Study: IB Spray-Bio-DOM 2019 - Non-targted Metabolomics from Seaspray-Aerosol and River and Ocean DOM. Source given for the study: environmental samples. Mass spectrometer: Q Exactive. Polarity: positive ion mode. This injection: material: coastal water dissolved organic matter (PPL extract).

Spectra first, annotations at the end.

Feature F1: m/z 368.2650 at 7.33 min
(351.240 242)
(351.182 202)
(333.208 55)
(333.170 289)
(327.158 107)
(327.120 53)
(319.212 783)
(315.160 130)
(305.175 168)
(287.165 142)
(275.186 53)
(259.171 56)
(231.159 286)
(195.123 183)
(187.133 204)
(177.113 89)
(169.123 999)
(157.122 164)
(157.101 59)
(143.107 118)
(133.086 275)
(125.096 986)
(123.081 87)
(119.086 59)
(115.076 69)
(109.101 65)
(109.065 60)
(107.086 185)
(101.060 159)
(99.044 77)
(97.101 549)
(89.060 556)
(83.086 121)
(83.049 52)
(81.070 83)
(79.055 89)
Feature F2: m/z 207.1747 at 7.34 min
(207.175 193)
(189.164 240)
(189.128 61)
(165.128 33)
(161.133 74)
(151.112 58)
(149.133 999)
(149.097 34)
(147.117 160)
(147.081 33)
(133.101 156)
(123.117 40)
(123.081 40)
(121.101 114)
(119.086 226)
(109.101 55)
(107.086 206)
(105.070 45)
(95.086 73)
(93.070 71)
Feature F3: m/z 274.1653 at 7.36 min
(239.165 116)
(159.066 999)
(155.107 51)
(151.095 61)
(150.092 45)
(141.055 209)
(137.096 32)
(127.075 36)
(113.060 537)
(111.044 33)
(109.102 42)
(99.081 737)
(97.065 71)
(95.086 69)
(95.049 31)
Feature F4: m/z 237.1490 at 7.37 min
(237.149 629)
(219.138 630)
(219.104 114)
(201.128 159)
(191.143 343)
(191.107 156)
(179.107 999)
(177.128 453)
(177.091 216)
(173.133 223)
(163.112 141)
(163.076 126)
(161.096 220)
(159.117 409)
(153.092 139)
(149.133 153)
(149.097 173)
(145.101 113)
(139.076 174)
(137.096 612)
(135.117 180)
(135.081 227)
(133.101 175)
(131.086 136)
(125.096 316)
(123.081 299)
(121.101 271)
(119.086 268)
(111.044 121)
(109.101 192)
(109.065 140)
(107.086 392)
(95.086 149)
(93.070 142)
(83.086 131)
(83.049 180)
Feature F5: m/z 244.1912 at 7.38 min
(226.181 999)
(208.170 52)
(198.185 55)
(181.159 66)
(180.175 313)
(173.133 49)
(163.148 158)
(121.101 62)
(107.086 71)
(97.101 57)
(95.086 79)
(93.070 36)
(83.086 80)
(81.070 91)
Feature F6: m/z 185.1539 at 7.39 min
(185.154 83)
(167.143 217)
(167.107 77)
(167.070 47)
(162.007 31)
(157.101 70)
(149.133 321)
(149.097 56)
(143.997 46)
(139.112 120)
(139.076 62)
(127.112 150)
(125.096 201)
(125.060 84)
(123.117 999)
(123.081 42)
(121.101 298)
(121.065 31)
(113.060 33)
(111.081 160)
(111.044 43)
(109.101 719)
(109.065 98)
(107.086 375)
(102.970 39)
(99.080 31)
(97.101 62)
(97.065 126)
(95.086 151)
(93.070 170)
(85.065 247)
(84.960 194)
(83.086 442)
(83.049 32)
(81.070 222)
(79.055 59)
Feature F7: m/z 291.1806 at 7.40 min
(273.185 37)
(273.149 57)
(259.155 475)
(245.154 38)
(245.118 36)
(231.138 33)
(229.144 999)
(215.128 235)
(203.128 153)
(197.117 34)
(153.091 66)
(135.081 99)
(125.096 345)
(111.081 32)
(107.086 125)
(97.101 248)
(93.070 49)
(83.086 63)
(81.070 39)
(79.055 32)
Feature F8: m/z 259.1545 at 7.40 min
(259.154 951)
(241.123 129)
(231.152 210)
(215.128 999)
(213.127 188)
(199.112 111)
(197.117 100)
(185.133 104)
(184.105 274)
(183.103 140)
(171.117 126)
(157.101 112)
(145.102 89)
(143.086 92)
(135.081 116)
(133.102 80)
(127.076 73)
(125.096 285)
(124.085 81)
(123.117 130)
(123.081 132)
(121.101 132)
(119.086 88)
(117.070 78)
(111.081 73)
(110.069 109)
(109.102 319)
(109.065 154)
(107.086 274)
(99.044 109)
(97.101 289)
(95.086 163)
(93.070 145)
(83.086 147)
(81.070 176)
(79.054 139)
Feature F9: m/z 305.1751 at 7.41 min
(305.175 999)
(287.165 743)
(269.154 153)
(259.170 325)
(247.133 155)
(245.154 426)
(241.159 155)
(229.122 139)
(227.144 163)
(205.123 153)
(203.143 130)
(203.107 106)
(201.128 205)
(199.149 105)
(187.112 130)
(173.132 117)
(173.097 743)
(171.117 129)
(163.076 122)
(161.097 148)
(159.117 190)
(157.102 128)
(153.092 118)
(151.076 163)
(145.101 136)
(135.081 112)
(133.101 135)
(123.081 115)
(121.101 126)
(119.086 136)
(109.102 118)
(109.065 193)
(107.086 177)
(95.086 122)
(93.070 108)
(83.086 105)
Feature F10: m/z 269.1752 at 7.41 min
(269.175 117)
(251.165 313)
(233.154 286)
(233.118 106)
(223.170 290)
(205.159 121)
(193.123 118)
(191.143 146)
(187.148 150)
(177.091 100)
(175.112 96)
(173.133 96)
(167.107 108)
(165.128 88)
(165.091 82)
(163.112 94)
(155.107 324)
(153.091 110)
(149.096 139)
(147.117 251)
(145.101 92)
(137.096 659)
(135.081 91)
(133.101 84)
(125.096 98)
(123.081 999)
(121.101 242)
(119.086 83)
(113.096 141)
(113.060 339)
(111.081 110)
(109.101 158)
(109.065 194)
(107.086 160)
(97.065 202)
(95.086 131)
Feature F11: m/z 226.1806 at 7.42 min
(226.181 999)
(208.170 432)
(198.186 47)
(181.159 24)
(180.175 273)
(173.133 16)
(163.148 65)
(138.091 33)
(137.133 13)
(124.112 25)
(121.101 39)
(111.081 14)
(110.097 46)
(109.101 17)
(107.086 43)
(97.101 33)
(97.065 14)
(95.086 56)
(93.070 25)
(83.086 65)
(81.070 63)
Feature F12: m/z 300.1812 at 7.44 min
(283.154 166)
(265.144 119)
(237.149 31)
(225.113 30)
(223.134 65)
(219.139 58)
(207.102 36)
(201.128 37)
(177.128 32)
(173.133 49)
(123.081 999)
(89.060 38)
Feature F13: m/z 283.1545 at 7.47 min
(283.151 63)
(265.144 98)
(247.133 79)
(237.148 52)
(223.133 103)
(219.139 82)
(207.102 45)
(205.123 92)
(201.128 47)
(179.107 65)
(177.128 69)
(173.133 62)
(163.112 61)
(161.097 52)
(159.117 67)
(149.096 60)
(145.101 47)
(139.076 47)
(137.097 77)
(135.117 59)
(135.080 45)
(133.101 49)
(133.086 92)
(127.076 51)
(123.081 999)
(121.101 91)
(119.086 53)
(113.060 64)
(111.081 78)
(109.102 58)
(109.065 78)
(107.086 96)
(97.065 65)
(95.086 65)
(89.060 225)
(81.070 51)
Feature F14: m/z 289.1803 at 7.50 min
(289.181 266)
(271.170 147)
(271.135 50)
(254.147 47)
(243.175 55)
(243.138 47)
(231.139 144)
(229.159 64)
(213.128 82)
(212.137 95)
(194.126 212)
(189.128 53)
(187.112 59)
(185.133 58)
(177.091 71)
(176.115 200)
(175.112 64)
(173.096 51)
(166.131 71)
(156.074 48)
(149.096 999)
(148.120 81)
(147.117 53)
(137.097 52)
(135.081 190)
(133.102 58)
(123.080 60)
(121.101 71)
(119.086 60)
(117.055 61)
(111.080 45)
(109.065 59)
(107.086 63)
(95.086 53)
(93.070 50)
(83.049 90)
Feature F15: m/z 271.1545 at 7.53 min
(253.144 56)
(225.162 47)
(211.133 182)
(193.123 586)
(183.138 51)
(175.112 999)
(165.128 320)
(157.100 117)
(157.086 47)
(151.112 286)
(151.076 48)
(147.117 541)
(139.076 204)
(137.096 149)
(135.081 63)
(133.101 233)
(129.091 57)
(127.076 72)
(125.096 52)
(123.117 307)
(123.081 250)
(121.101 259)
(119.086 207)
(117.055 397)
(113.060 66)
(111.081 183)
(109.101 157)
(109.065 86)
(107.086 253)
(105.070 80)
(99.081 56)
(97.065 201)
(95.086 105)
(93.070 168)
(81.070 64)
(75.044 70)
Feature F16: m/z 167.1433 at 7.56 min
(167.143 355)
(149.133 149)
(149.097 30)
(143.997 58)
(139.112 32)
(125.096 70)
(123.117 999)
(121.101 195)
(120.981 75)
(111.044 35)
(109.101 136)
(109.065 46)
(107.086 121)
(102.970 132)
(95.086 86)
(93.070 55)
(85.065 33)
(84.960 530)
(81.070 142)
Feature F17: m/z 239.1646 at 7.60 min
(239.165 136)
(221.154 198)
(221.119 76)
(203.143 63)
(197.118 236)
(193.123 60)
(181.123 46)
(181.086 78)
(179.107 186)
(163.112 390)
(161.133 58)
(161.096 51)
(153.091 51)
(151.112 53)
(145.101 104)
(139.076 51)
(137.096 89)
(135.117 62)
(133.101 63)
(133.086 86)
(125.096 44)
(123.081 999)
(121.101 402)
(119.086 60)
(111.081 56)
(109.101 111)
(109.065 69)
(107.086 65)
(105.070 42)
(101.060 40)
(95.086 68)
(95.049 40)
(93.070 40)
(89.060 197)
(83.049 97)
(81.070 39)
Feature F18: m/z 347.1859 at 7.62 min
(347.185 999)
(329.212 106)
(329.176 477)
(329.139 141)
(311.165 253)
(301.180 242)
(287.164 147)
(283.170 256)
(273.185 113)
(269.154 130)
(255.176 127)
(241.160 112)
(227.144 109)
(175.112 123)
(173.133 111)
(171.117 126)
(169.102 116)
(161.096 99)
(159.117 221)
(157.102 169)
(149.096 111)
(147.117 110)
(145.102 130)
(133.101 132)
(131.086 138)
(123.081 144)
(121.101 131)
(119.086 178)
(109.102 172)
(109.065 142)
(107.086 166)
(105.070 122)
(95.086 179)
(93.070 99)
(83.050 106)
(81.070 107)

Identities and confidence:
F1 (368.2650): Likely formula C17H34O7 ([M+NH4]+, ion C17H38NO7+).
Peak assignments: 319.212: C16H31O6+ (CH7NO lost) | 275.186: C14H27O5+ (C3H11NO2 lost) | 195.123: C8H19O5+ (C9H19NO2 lost) | 187.133: C10H19O3+ (C7H19NO4 lost) | 177.113: C8H17O4+ (C9H21NO3 lost) | 169.123: C10H17O2+ (C7H21NO5 lost) | 157.122: C9H17O2+ | 157.101: C12H13+ | 143.107: C8H15O2+ | 133.086: C6H13O3+ | 125.096: C8H13O+ | 119.086: C9H11+ | 115.076: C6H11O2+ | 109.101: C8H13+ | 109.065: C7H9O+ | 107.086: C8H11+ | 101.060: C5H9O2+ | 99.044: C5H7O2+ | 97.101: C7H13+ | 89.060: C4H9O2+ | 83.086: C6H11+ | 83.049: C5H7O+ | 81.070: C6H9+ | 79.055: C6H7+
F2 (207.1747): Composition C14H23O+; not identified further.
Peak assignments: 207.175: precursor | 189.164: C14H21+ (H2O lost) | 161.133: C12H17+ (C2H6O lost) | 151.112: C10H15O+ (C4H8 lost) | 149.133: C11H17+ (C3H6O lost) | 147.117: C11H15+ (C3H8O lost) | 133.101: C10H13+ (C4H10O lost) | 119.086: C9H11+ (C5H12O lost) | 109.101: C8H13+ (C6H10O lost) | 107.086: C8H11+ (C6H12O lost) | 105.070: C8H9+ (C6H14O lost) | 95.086: C7H11+ (C7H12O lost) | 93.070: C7H9+ (C7H14O lost)
Structure candidates for C14H22O [M+H]+, most likely first: alpha-Irone, CC(=O)C=CC1C(C)=CCC(C)C1(C)C 0.10 | none of these 0.90
F3 (274.1653): Likely formula C13H20O5 ([M+NH4]+, ion C13H24NO5+).
Peak assignments: 159.066: C7H11O4+ (C6H13NO lost) | 155.107: C9H15O2+ (C4H9NO3 lost) | 150.092: C9H12NO+ (C4H12O4 lost) | 141.055: C7H9O3+ (C6H15NO2 lost) | 113.060: C6H9O2+ (C7H15NO3 lost) | 109.102: C8H13+ (C5H11NO5 lost) | 99.081: C6H11O+ (C7H13NO4 lost) | 97.065: C6H9O+ (C7H15NO4 lost) | 95.086: C7H11+ (C6H13NO5 lost)
F4 (237.1490): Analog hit: Dihydroartemisinin | CC1CCC2C(C)C(O)OC3OC4(C)CCC1C32OO4 | [M+H-2H2O]+ | delta -12.0000 | -C. Ion formula C14H21O3+. The scaffold is a hypothesis.
Peak assignments: 237.149: precursor | 219.138: C14H19O2+ (H2O lost) | 201.128: C14H17O+ (2 H2O lost) | 191.143: C13H19O+ (CH2O2 lost) | 191.107: C12H15O2+ (C2H6O lost) | 179.107: C11H15O2+ (C3H6O lost) | 177.128: C12H17O+ (C2H4O2 lost) | 173.133: C13H17+ (CH2O2 + H2O lost) | 163.112: C11H15O+ (C3H6O2 lost) | 161.096: C11H13O+ (C3H8O2 lost) | 159.117: C12H15+ (C2H6O3 lost) | 149.133: C11H17+ (C3H4O3 lost) | 149.097: C10H13O+ (C4H8O2 lost) | 145.101: C11H13+ (C3H8O3 lost) | 139.076: C8H11O2+ (C6H10O lost) | 137.096: C9H13O+ (C5H8O2 lost) | 135.117: C10H15+ (C4H6O3 lost) | 135.081: C9H11O+ (C5H10O2 lost) | 133.101: C10H13+ (C4H8O3 lost) | 131.086: C10H11+ (C4H10O3 lost) | 119.086: C9H11+ (C5H10O3 lost) | 109.101: C8H13+ (C6H8O3 lost) | 109.065: C7H9O+ (C7H12O2 lost) | 107.086: C8H11+ (C6H10O3 lost) | 95.086: C7H11+ (C7H10O3 lost) | 93.070: C7H9+ (C7H12O3 lost) | 83.086: C6H11+ (C8H10O3 lost) | 83.049: C5H7O+ (C9H14O2 lost)
F5 (244.1912): Likely formula C13H25NO3 ([M+H]+, ion C13H26NO3+). Class: Fatty Acyls. (p = 0.99).
Peak assignments: 226.181: C13H24NO2+ (H2O lost) | 208.170: C13H22NO+ (2 H2O lost) | 198.185: C12H24NO+ (CH2O2 lost) | 181.159: C12H21O+ (CH5NO2 lost) | 180.175: C12H22N+ (CH2O2 + H2O lost) | 173.133: C13H17+ (H9NO3 lost) | 163.148: C12H19+ (CH7NO3 lost) | 107.086: C8H11+ (C5H15NO3 lost) | 97.101: C7H13+ (C6H13NO3 lost) | 95.086: C7H11+ (C6H15NO3 lost) | 83.086: C6H11+ (C7H15NO3 lost) | 81.070: C6H9+ (C7H17NO3 lost)
Structure candidates for C13H25NO3 [M+H]+, most likely first: 13-amino-13-oxotridecanoic acid, NC(=O)CCCCCCCCCCCC(=O)O (in silico) 0.21 | none of these 0.79
F6 (185.1539): Likely formula C11H20O2 ([M+H]+, ion C11H21O2+).
Peak assignments: 185.154: precursor | 167.143: C11H19O+ (H2O lost) | 149.133: C11H17+ (2 H2O lost) | 139.112: C9H15O+ (C2H6O lost) | 127.112: C8H15O+ (C3H6O lost) | 125.096: C8H13O+ (C3H8O lost) | 123.117: C9H15+ (C2H6O2 lost) | 111.081: C7H11O+ (C4H10O lost) | 109.101: C8H13+ (C3H8O2 lost) | 107.086: C8H11+ (C3H10O2 lost) | 97.101: C7H13+ (C4H8O2 lost) | 97.065: C6H9O+ (C5H12O lost) | 95.086: C7H11+ (C4H10O2 lost) | 93.070: C7H9+ (C4H12O2 lost) | 85.065: C5H9O+ (C6H12O lost) | 83.086: C6H11+ (C5H10O2 lost) | 81.070: C6H9+ (C5H12O2 lost) | 79.055: C6H7+ (C5H14O2 lost)
F7 (291.1806): Likely formula C14H26O6 ([M+H]+, ion C14H27O6+).
Peak assignments: 259.155: C13H23O5+ (CH4O lost) | 229.144: C12H21O4+ (C2H6O2 lost) | 215.128: C11H19O4+ (C3H8O2 lost) | 203.128: C10H19O4+ (C4H8O2 lost) | 153.091: C9H13O2+ (C5H14O4 lost) | 135.081: C9H11O+ (C5H16O5 lost) | 125.096: C8H13O+ (C6H14O5 lost) | 107.086: C8H11+ (C6H16O6 lost) | 97.101: C7H13+ (C7H14O6 lost) | 93.070: C7H9+ (C7H18O6 lost) | 83.086: C6H11+
F8 (259.1545): Composition C13H23O5+; not identified further. Possibly formed in the source.
Peak assignments: 259.154: precursor | 215.128: C11H19O4+ (C2H4O lost) | 197.117: C11H17O3+ (C2H6O2 lost) | 183.103: C10H15O3+ (C3H8O2 lost) | 157.101: C12H13+ (CH10O5 lost) | 145.102: C11H13+ (C2H10O5 lost) | 143.086: C11H11+ (C2H12O5 lost) | 135.081: C9H11O+ (C4H12O4 lost) | 133.102: C10H13+ (C3H10O5 lost) | 127.076: C7H11O2+ (C6H12O3 lost) | 125.096: C8H13O+ (C5H10O4 lost) | 123.117: C9H15+ (C4H8O5 lost) | 119.086: C9H11+ (C4H12O5 lost) | 117.070: C9H9+ (C4H14O5 lost) | 111.081: C7H11O+ (C6H12O4 lost) | 109.102: C8H13+ (C5H10O5 lost) | 109.065: C7H9O+ (C6H14O4 lost) | 107.086: C8H11+ (C5H12O5 lost) | 99.044: C5H7O2+ (C8H16O3 lost) | 97.101: C7H13+ (C6H10O5 lost) | 95.086: C7H11+ (C6H12O5 lost) | 93.070: C7H9+ (C6H14O5 lost) | 83.086: C6H11+ (C7H12O5 lost) | 81.070: C6H9+ (C7H14O5 lost) | 79.054: C6H7+ (C7H16O5 lost)
F9 (305.1751): Composition C18H25O4+; not identified further. (p = 1.00).
Peak assignments: 305.175: precursor | 287.165: C18H23O3+ (H2O lost) | 269.154: C18H21O2+ (2 H2O lost) | 259.170: C17H23O2+ (CH2O2 lost) | 247.133: C15H19O3+ (C3H6O lost) | 245.154: C16H21O2+ (C2H4O2 lost) | 241.159: C17H21O+ (CH2O2 + H2O lost) | 229.122: C15H17O2+ (C3H8O2 lost) | 227.144: C16H19O+ (C2H6O3 lost) | 205.123: C13H17O2+ (C5H8O2 lost) | 203.143: C14H19O+ (C4H6O3 lost) | 203.107: C13H15O2+ (C5H10O2 lost) | 201.128: C14H17O+ (C4H8O3 lost) | 199.149: C15H19+ (C3H6O4 lost) | 187.112: C13H15O+ (C5H10O3 lost) | 173.132: C13H17+ (C5H8O4 lost) | 173.097: C12H13O+ (C6H12O3 lost) | 171.117: C13H15+ (C5H10O4 lost) | 163.076: C10H11O2+ (C8H14O2 lost) | 161.097: C11H13O+ (C7H12O3 lost) | 159.117: C12H15+ (C6H10O4 lost) | 157.102: C12H13+ (C6H12O4 lost) | 153.092: C9H13O2+ (C9H12O2 lost) | 151.076: C9H11O2+ (C9H14O2 lost) | 145.101: C11H13+ (C7H12O4 lost) | 135.081: C9H11O+ (C9H14O3 lost) | 133.101: C10H13+ (C8H12O4 lost) | 119.086: C9H11+ (C9H14O4 lost) | 109.102: C8H13+ (C10H12O4 lost) | 109.065: C7H9O+ (C11H16O3 lost) | 107.086: C8H11+ (C10H14O4 lost) | 95.086: C7H11+ | 93.070: C7H9+ | 83.086: C6H11+
F10 (269.1752): Composition C15H25O4+; not identified further. (p = 1.00).
Peak assignments: 269.175: precursor | 251.165: C15H23O3+ (H2O lost) | 233.154: C15H21O2+ (2 H2O lost) | 223.170: C14H23O2+ (CH2O2 lost) | 205.159: C14H21O+ (CH2O2 + H2O lost) | 193.123: C12H17O2+ (C3H8O2 lost) | 191.143: C13H19O+ (C2H6O3 lost) | 187.148: C14H19+ (CH6O4 lost) | 175.112: C12H15O+ (C3H10O3 lost) | 173.133: C13H17+ (C2H8O4 lost) | 167.107: C10H15O2+ (C5H10O2 lost) | 165.128: C11H17O+ (C4H8O3 lost) | 165.091: C10H13O2+ (C5H12O2 lost) | 163.112: C11H15O+ (C4H10O3 lost) | 155.107: C9H15O2+ (C6H10O2 lost) | 153.091: C9H13O2+ (C6H12O2 lost) | 149.096: C10H13O+ (C5H12O3 lost) | 147.117: C11H15+ (C4H10O4 lost) | 145.101: C11H13+ (C4H12O4 lost) | 137.096: C9H13O+ (C6H12O3 lost) | 135.081: C9H11O+ (C6H14O3 lost) | 133.101: C10H13+ (C5H12O4 lost) | 125.096: C8H13O+ (C7H12O3 lost) | 119.086: C9H11+ (C6H14O4 lost) | 113.096: C7H13O+ (C8H12O3 lost) | 113.060: C6H9O2+ (C9H16O2 lost) | 111.081: C7H11O+ (C8H14O3 lost) | 109.101: C8H13+ (C7H12O4 lost) | 109.065: C7H9O+ (C8H16O3 lost) | 107.086: C8H11+ (C7H14O4 lost) | 97.065: C6H9O+ (C9H16O3 lost) | 95.086: C7H11+ (C8H14O4 lost)
F11 (226.1806): Composition C13H24NO2+; not identified further. Possibly an in-source product of F5.
Peak assignments: 226.181: precursor | 208.170: C13H22NO+ (H2O lost) | 198.186: C12H24NO+ (CO lost) | 181.159: C12H21O+ (CH3NO lost) | 180.175: C12H22N+ (CH2O2 lost) | 163.148: C12H19+ (CH5NO2 lost) | 138.091: C8H12NO+ (C5H12O lost) | 124.112: C8H14N+ (C5H10O2 lost) | 110.097: C7H12N+ (C6H12O2 lost) | 107.086: C8H11+ (C5H13NO2 lost) | 97.101: C7H13+ (C6H11NO2 lost) | 95.086: C7H11+ (C6H13NO2 lost) | 93.070: C7H9+ (C6H15NO2 lost) | 83.086: C6H11+ (C7H13NO2 lost) | 81.070: C6H9+ (C7H15NO2 lost)
F12 (300.1812): Likely formula C15H22O5 ([M+NH4]+, ion C15H26NO5+). (p = 0.98).
Peak assignments: 265.144: C15H21O4+ (H2O + NH3 lost) | 223.134: C13H19O3+ (C2H7NO2 lost) | 219.139: C14H19O2+ (CH7NO3 lost) | 173.133: C13H17+ (C2H9NO5 lost)
Structure candidates for C15H22O5 [M+NH4]+, most likely first: artemisinin, CC1CCC2C(C)C(=O)OC3OC4(C)CCC1C32OO4 0.06 | CC1CCC2C(C)C(=O)OC3OC4CC1C32OC4(C)O 0.04 | none of these 0.90
F13 (283.1545): Composition C15H23O5+; not identified further. Co-elutes with F12, which gives this ion as a fragment: possibly formed in the source.
Peak assignments: 283.151: precursor | 265.144: C15H21O4+ (H2O lost) | 247.133: C15H19O3+ (2 H2O lost) | 237.148: C14H21O3+ (CH2O2 lost) | 223.133: C13H19O3+ (C2H4O2 lost) | 219.139: C14H19O2+ (CH2O2 + H2O lost) | 207.102: C12H15O3+ (C3H8O2 lost) | 205.123: C13H17O2+ (C2H6O3 lost) | 201.128: C14H17O+ (CH6O4 lost) | 179.107: C11H15O2+ (C4H8O3 lost) | 177.128: C12H17O+ (C3H6O4 lost) | 173.133: C13H17+ (C2H6O5 lost) | 163.112: C11H15O+ (C4H8O4 lost) | 161.097: C11H13O+ (C4H10O4 lost) | 159.117: C12H15+ (C3H8O5 lost) | 149.096: C10H13O+ (C5H10O4 lost) | 145.101: C11H13+ (C4H10O5 lost) | 139.076: C8H11O2+ (C7H12O3 lost) | 137.097: C9H13O+ (C6H10O4 lost) | 135.117: C10H15+ (C5H8O5 lost) | 135.080: C9H11O+ (C6H12O4 lost) | 133.101: C10H13+ (C5H10O5 lost) | 133.086: C6H13O3+ (C9H10O2 lost) | 127.076: C7H11O2+ (C8H12O3 lost) | 119.086: C9H11+ (C6H12O5 lost) | 113.060: C6H9O2+ (C9H14O3 lost) | 111.081: C7H11O+ (C8H12O4 lost) | 109.102: C8H13+ (C7H10O5 lost) | 109.065: C7H9O+ (C8H14O4 lost) | 107.086: C8H11+ (C7H12O5 lost) | 97.065: C6H9O+ (C9H14O4 lost) | 95.086: C7H11+ (C8H12O5 lost) | 89.060: C4H9O2+ (C11H14O3 lost) | 81.070: C6H9+
F14 (289.1803): Composition C18H25O3+; not identified further. (p = 1.00).
Peak assignments: 289.181: precursor | 271.170: C18H23O2+ (H2O lost) | 243.175: C17H23O+ (CH2O2 lost) | 243.138: C16H19O2+ (C2H6O lost) | 231.139: C15H19O2+ (C3H6O lost) | 229.159: C16H21O+ (C2H4O2 lost) | 213.128: C15H17O+ (C3H8O2 lost) | 189.128: C13H17O+ (C5H8O2 lost) | 187.112: C13H15O+ (C5H10O2 lost) | 185.133: C14H17+ (C4H8O3 lost) | 177.091: C11H13O2+ (C7H12O lost) | 175.112: C12H15O+ (C6H10O2 lost) | 173.096: C12H13O+ (C6H12O2 lost) | 149.096: C10H13O+ (C8H12O2 lost) | 147.117: C11H15+ (C7H10O3 lost) | 137.097: C9H13O+ (C9H12O2 lost) | 135.081: C9H11O+ (C9H14O2 lost) | 133.102: C10H13+ (C8H12O3 lost) | 119.086: C9H11+ (C9H14O3 lost) | 117.055: C5H9O3+ (C13H16 lost) | 111.080: C7H11O+ (C11H14O2 lost) | 109.065: C7H9O+ (C11H16O2 lost) | 107.086: C8H11+ (C10H14O3 lost) | 95.086: C7H11+ (C11H14O3 lost) | 93.070: C7H9+ (C11H16O3 lost) | 83.049: C5H7O+
F15 (271.1545): Composition C14H23O5+; not identified further. (p = 0.99).
Peak assignments: 253.144: C14H21O4+ (H2O lost) | 211.133: C12H19O3+ (C2H4O2 lost) | 193.123: C12H17O2+ (C2H6O3 lost) | 183.138: C11H19O2+ (C3H4O3 lost) | 175.112: C12H15O+ (C2H8O4 lost) | 165.128: C11H17O+ (C3H6O4 lost) | 157.086: C8H13O3+ (C6H10O2 lost) | 151.112: C10H15O+ (C4H8O4 lost) | 151.076: C9H11O2+ (C5H12O3 lost) | 147.117: C11H15+ (C3H8O5 lost) | 139.076: C8H11O2+ (C6H12O3 lost) | 137.096: C9H13O+ (C5H10O4 lost) | 135.081: C9H11O+ (C5H12O4 lost) | 133.101: C10H13+ (C4H10O5 lost) | 129.091: C7H13O2+ (C7H10O3 lost) | 127.076: C7H11O2+ (C7H12O3 lost) | 125.096: C8H13O+ (C6H10O4 lost) | 123.117: C9H15+ (C5H8O5 lost) | 119.086: C9H11+ (C5H12O5 lost) | 117.055: C5H9O3+ (C9H14O2 lost) | 113.060: C6H9O2+ (C8H14O3 lost) | 111.081: C7H11O+ (C7H12O4 lost) | 109.101: C8H13+ (C6H10O5 lost) | 109.065: C7H9O+ (C7H14O4 lost) | 107.086: C8H11+ (C6H12O5 lost) | 105.070: C8H9+ (C6H14O5 lost) | 99.081: C6H11O+ (C8H12O4 lost) | 97.065: C6H9O+ (C8H14O4 lost) | 95.086: C7H11+ (C7H12O5 lost) | 93.070: C7H9+ (C7H14O5 lost) | 81.070: C6H9+ (C8H14O5 lost) | 75.044: C3H7O2+ (C11H16O3 lost)
F16 (167.1433): Composition C11H19O+; not identified further.
Peak assignments: 167.143: precursor | 149.133: C11H17+ (H2O lost) | 125.096: C8H13O+ (C3H6 lost) | 123.117: C9H15+ (C2H4O lost) | 109.101: C8H13+ (C3H6O lost) | 109.065: C7H9O+ (C4H10 lost) | 107.086: C8H11+ (C3H8O lost) | 95.086: C7H11+ (C4H8O lost) | 93.070: C7H9+ (C4H10O lost) | 81.070: C6H9+ (C5H10O lost)
F17 (239.1646): Likely formula C14H22O3 ([M+H]+, ion C14H23O3+). (p = 0.81).
Peak assignments: 239.165: precursor | 221.154: C14H21O2+ (H2O lost) | 203.143: C14H19O+ (2 H2O lost) | 197.118: C11H17O3+ (C3H6 lost) | 193.123: C12H17O2+ (C2H6O lost) | 181.123: C11H17O2+ (C3H6O lost) | 181.086: C10H13O3+ (C4H10 lost) | 179.107: C11H15O2+ (C3H8O lost) | 163.112: C11H15O+ (C3H8O2 lost) | 161.133: C12H17+ (C2H6O3 lost) | 161.096: C11H13O+ (C3H10O2 lost) | 153.091: C9H13O2+ (C5H10O lost) | 151.112: C10H15O+ (C4H8O2 lost) | 145.101: C11H13+ (C3H10O3 lost) | 139.076: C8H11O2+ (C6H12O lost) | 137.096: C9H13O+ (C5H10O2 lost) | 135.117: C10H15+ (C4H8O3 lost) | 133.101: C10H13+ (C4H10O3 lost) | 125.096: C8H13O+ (C6H10O2 lost) | 119.086: C9H11+ (C5H12O3 lost) | 111.081: C7H11O+ (C7H12O2 lost) | 109.101: C8H13+ (C6H10O3 lost) | 109.065: C7H9O+ (C7H14O2 lost) | 107.086: C8H11+ (C6H12O3 lost) | 105.070: C8H9+ (C6H14O3 lost) | 95.086: C7H11+ (C7H12O3 lost) | 95.049: C6H7O+ (C8H16O2 lost) | 83.049: C5H7O+ (C9H16O2 lost)
F18 (347.1859): Composition C20H27O5+; not identified further. (p = 0.99).
Peak assignments: 347.185: precursor | 329.176: C20H25O4+ (H2O lost) | 311.165: C20H23O3+ (2 H2O lost) | 301.180: C19H25O3+ (CH2O2 lost) | 287.164: C18H23O3+ (C2H4O2 lost) | 283.170: C19H23O2+ (CH2O2 + H2O lost) | 273.185: C18H25O2+ (C2H2O3 lost) | 269.154: C18H21O2+ (C2H6O3 lost) | 255.176: C18H23O+ (C2H4O4 lost) | 241.160: C17H21O+ (C3H6O4 lost) | 227.144: C16H19O+ (C4H8O4 lost) | 175.112: C12H15O+ (C8H12O4 lost) | 173.133: C13H17+ (C7H10O5 lost) | 171.117: C13H15+ (C7H12O5 lost) | 169.102: C13H13+ (C7H14O5 lost) | 161.096: C11H13O+ (C9H14O4 lost) | 159.117: C12H15+ (C8H12O5 lost) | 157.102: C12H13+ (C8H14O5 lost) | 149.096: C10H13O+ (C10H14O4 lost) | 147.117: C11H15+ | 145.102: C11H13+ | 133.101: C10H13+ | 131.086: C10H11+ | 119.086: C9H11+ | 109.102: C8H13+ | 109.065: C7H9O+ | 107.086: C8H11+ | 105.070: C8H9+ | 95.086: C7H11+ | 93.070: C7H9+ | 83.050: C5H7O+ | 81.070: C6H9+
